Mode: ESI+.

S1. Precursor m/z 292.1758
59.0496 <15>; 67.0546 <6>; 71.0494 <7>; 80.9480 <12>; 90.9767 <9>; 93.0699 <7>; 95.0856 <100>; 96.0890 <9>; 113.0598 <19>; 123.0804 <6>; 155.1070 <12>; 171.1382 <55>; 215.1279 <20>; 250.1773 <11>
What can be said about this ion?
C13H26NO6+; most likely C13H22O6 as [M+NH4]+. No structure assigned. Class: Carboxylic acids and derivatives. Retention time: 246 s.
Chance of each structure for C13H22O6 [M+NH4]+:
  CC(=O)OC(C)CC(CC(C)OC(C)=O)OC(C)=O (in silico), p=8%
  4,5-diacetyloxyheptan-3-yl acetate, CCC(OC(C)=O)C(OC(C)=O)C(CC)OC(C)=O, p=4%
  (3,5-diacetyloxy-2,4-dimethylpentyl) acetate, CC(=O)OCC(C)C(OC(C)=O)C(C)COC(C)=O, p=4%
  something else, p=84%
Peaks:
  59.0496 = C3H7O+
  67.0546 = C5H7+
  71.0494 = C4H7O+
  93.0699 = C7H9+
  95.0856 = C7H11+
  113.0598 = C6H9O2+
  123.0804 = C8H11O+
  155.1070 = C9H15O2+
  171.1382 = C10H19O2+
  215.1279 = C11H19O4+

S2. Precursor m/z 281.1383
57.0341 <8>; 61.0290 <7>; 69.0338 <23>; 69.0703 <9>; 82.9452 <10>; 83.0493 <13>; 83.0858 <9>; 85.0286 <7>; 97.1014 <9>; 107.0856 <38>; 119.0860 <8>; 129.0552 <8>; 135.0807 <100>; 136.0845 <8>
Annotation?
The ion is C15H21O5+. Retention time: 288 s.
Chance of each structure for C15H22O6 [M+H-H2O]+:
  Cc1ccc(C2OC(CO)C(O)C(C(O)CO)O2)cc1C, p=27%
  Cc1ccc(C2OCC(O)C(C(O)C(O)CO)O2)cc1C, p=9%
  Cc1ccc(C2OCC(O)C(C(O)C(O)CO)O2)c(C)c1, p=7%
  something else, p=57%
Peaks:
  57.0341 = C3H5O+
  61.0290 = C2H5O2+
  69.0338 = C4H5O+
  69.0703 = C5H9+
  83.0493 = C5H7O+
  83.0858 = C6H11+
  85.0286 = C4H5O2+
  97.1014 = C7H13+
  107.0856 = C8H11+
  119.0860 = C9H11+
  129.0552 = C6H9O3+
  135.0807 = C9H11O+

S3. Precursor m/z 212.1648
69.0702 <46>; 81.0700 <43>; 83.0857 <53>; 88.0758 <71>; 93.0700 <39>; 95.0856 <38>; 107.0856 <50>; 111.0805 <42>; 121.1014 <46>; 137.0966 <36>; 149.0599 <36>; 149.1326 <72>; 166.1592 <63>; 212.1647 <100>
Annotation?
The ion is C12H22NO2+. Retention time: 213 s.
Peaks:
  69.0702 = C5H9+
  81.0700 = C6H9+
  83.0857 = C6H11+
  88.0758 = C4H10NO+
  93.0700 = C7H9+
  95.0856 = C7H11+
  107.0856 = C8H11+
  111.0805 = C7H11O+
  121.1014 = C9H13+
  137.0966 = C9H13O+
  149.1326 = C11H17+
  166.1592 = C11H20N+
  212.1647 = precursor

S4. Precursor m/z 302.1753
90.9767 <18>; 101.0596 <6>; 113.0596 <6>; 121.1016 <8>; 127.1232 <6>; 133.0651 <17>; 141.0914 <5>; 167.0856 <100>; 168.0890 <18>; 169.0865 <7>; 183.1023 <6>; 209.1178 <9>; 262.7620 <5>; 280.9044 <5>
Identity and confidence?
The ion is C18H24NO3+. Retention time: 187 s.
Peaks:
  101.0596 = C5H9O2+
  113.0596 = C6H9O2+
  121.1016 = C9H13+
  133.0651 = C9H9O+
  141.0914 = C8H13O2+
  167.0856 = C13H11+
  169.0865 = C9H13O3+
  183.1023 = C10H15O3+
  209.1178 = C12H17O3+

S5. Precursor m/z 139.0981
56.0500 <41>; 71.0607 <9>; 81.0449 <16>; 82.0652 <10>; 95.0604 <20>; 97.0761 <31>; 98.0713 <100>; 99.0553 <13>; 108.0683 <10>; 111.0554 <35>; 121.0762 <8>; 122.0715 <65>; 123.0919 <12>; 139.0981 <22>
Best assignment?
The ion is C6H11N4+. Retention time: 484 s.
Peaks:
  56.0500 = C3H6N+
  71.0607 = C3H7N2+
  81.0449 = C4H5N2+
  82.0652 = C5H8N+
  95.0604 = C5H7N2+
  97.0761 = C5H9N2+
  98.0713 = C4H8N3+
  122.0715 = C6H8N3+
  139.0981 = precursor

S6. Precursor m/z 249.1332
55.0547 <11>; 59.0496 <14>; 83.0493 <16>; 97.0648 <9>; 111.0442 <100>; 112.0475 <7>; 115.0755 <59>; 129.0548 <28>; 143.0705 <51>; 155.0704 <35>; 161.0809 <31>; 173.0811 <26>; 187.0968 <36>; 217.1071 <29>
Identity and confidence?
C11H21O6+; most likely C11H20O6 as [M+H]+. No structure assigned. Retention time: 171 s.
Chance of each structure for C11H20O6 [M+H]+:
  6-O-[2-(2-hydroxyethoxy)ethyl] 1-O-methyl hexanedioate, COC(=O)CCCCC(=O)OCCOCCO (in silico), p=13%
  O=C(O)CCCCCC(=O)OCCOCCO (in silico), p=4%
  something else, p=83%
Peaks:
  55.0547 = C4H7+
  59.0496 = C3H7O+
  83.0493 = C5H7O+
  97.0648 = C6H9O+
  111.0442 = C6H7O2+
  115.0755 = C6H11O2+
  129.0548 = C6H9O3+
  143.0705 = C7H11O3+
  155.0704 = C8H11O3+
  161.0809 = C7H13O4+
  173.0811 = C8H13O4+
  187.0968 = C9H15O4+
  217.1071 = C10H17O5+

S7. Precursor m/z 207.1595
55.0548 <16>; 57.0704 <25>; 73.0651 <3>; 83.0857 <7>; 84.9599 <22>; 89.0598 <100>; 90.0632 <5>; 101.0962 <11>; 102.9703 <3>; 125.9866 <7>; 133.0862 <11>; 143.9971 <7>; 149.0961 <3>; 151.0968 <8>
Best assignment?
The ion is C10H23O4+. Class: Organooxygen compounds. Retention time: 182 s.
Peaks:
  55.0548 = C4H7+
  57.0704 = C4H9+
  83.0857 = C6H11+
  89.0598 = C4H9O2+
  101.0962 = C6H13O+
  133.0862 = C6H13O3+
  151.0968 = C6H15O4+

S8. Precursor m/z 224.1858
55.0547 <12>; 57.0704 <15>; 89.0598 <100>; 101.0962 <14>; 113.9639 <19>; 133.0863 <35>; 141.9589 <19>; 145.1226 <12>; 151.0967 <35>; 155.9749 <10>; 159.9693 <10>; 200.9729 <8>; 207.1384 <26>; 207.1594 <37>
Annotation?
[M+NH4]+ of C10H22O4: Triethylene glycol monobutyl ether, CCCCOCCOCCOCCO. Class: Organooxygen compounds. Retention time: 182 s.
Chance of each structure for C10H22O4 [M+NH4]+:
  Triethylene glycol monobutyl ether, CCCCOCCOCCOCCO, p=96%
  something else, p=4%
Peaks:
  55.0547 = C4H7+
  57.0704 = C4H9+ (*CCCC)
  89.0598 = C4H9O2+ (*CCOCCO)
  101.0962 = C6H13O+ (*CCOCCCC)
  145.1226 = C8H17O2+ (*CCOCCOCCCC)
  151.0967 = C6H15O4+ (*OCCOCCOCCO)
  207.1594 = C10H23O4+

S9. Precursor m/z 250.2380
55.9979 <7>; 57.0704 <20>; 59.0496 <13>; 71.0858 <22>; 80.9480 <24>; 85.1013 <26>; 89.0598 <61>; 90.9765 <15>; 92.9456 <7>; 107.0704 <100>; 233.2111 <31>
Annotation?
C13H32NO3+; most likely C13H28O3 as [M+NH4]+. No structure assigned. Class: Organooxygen compounds. Retention time: 305 s.
Chance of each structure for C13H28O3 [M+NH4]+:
  2-(2-nonoxyethoxy)ethanol, CCCCCCCCCOCCOCCO, p=41%
  2-[2-(7-methyloctoxy)ethoxy]ethanol, CC(C)CCCCCCOCCOCCO, p=9%
  2-[2-(6-methyloctoxy)ethoxy]ethanol, CCC(C)CCCCCOCCOCCO, p=4%
  something else, p=46%
Peaks:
  57.0704 = C4H9+
  59.0496 = C3H7O+
  71.0858 = C5H11+
  85.1013 = C6H13+
  107.0704 = C4H11O3+
  233.2111 = C13H29O3+

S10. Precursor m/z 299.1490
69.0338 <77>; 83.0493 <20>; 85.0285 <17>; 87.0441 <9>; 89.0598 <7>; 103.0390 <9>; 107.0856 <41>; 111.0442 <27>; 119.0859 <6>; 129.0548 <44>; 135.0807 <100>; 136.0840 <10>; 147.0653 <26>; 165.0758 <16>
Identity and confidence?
C15H23O6+; most likely C15H22O6 as [M+H]+. No structure assigned. Retention time: 177 s.
Chance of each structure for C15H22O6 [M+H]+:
  Cc1ccc(C2OCC(O)C(C(O)C(O)CO)O2)cc1C, p=14%
  Cc1ccc(C2OC(CO)C(O)C(C(O)CO)O2)cc1C, p=11%
  Cc1ccc(C2OCC(O)C(C(O)C(O)CO)O2)c(C)c1, p=5%
  something else, p=70%
Peaks:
  69.0338 = C4H5O+
  83.0493 = C5H7O+
  85.0285 = C4H5O2+
  87.0441 = C4H7O2+
  89.0598 = C4H9O2+
  103.0390 = C4H7O3+
  107.0856 = C8H11+
  111.0442 = C6H7O2+
  119.0859 = C9H11+
  129.0548 = C6H9O3+
  135.0807 = C9H11O+
  147.0653 = C6H11O4+
  165.0758 = C6H13O5+

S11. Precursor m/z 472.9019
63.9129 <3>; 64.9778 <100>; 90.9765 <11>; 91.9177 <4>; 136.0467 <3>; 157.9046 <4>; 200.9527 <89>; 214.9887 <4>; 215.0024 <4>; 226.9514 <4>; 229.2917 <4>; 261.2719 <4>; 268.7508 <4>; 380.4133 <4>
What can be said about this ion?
No confident match or formula. Retention time: 378 s.

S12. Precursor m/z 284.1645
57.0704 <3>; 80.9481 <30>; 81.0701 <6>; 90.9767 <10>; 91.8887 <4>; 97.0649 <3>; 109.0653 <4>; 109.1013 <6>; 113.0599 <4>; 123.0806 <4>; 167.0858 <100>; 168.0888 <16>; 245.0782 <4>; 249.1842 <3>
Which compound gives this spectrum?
The ion is C18H22NO2+. Class: Benzene and substituted derivatives. Retention time: 269 s.
Chance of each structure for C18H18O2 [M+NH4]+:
  benzhydryl 3-methylbut-2-enoate, CC(C)=CC(=O)OC(c1ccccc1)c1ccccc1, p=15%
  CC=C(C)C(=O)OC(c1ccccc1)c1ccccc1 (in silico), p=4%
  something else, p=81%
Peaks:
  81.0701 = C6H9+
  109.1013 = C8H13+
  123.0806 = C8H11O+
  167.0858 = C13H11+

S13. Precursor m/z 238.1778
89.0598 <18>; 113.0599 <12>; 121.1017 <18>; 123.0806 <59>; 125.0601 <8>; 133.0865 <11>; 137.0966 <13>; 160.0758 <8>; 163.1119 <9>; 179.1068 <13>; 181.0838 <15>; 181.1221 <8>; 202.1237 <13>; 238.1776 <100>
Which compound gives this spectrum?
The ion is C12H25NNaO2+. Another ion of the same compound would help confirm this. Retention time: 216 s.
Peaks:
  113.0599 = C6H9O2+
  121.1017 = C9H13+
  123.0806 = C8H11O+
  137.0966 = C9H13O+
  238.1776 = precursor

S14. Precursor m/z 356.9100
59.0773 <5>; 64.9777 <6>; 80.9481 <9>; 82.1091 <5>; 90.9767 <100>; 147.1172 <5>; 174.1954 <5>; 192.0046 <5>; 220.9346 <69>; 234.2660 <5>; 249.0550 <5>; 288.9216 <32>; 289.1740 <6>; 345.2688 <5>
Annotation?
No annotation. Retention time: 282 s.

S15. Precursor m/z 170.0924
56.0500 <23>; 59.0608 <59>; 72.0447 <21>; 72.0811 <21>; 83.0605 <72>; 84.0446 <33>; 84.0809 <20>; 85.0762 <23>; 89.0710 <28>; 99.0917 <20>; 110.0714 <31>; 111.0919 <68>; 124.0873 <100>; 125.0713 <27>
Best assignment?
C7H12N3O2+; most likely C7H11N3O2 as [M+H]+. No structure assigned. Retention time: 469 s.
Chance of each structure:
  1-Methyl-L-histidine, Cn1cnc(CC(N)C(=O)O)c1 as [M+H]+, p=6%
  3-methylhistidine, C[n+]1c[nH]cc1CC(N)C(=O)O as [M+H]+, p=6%
  2-(1H-imidazol-5-ylmethylamino)propanoic acid, CC(NCc1cnc[nH]1)C(=O)O as [M+H]+, p=4%
  something else, p=84%
Peaks:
  56.0500 = C3H6N+
  59.0608 = C2H7N2+
  72.0447 = C3H6NO+
  72.0811 = C4H10N+
  83.0605 = C4H7N2+
  84.0446 = C4H6NO+
  84.0809 = C5H10N+
  85.0762 = C4H9N2+
  89.0710 = C3H9N2O+
  99.0917 = C5H11N2+
  110.0714 = C5H8N3+
  111.0919 = C6H11N2+
  124.0873 = C6H10N3+
  125.0713 = C6H9N2O+

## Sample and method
This injection: blank injection
Accession: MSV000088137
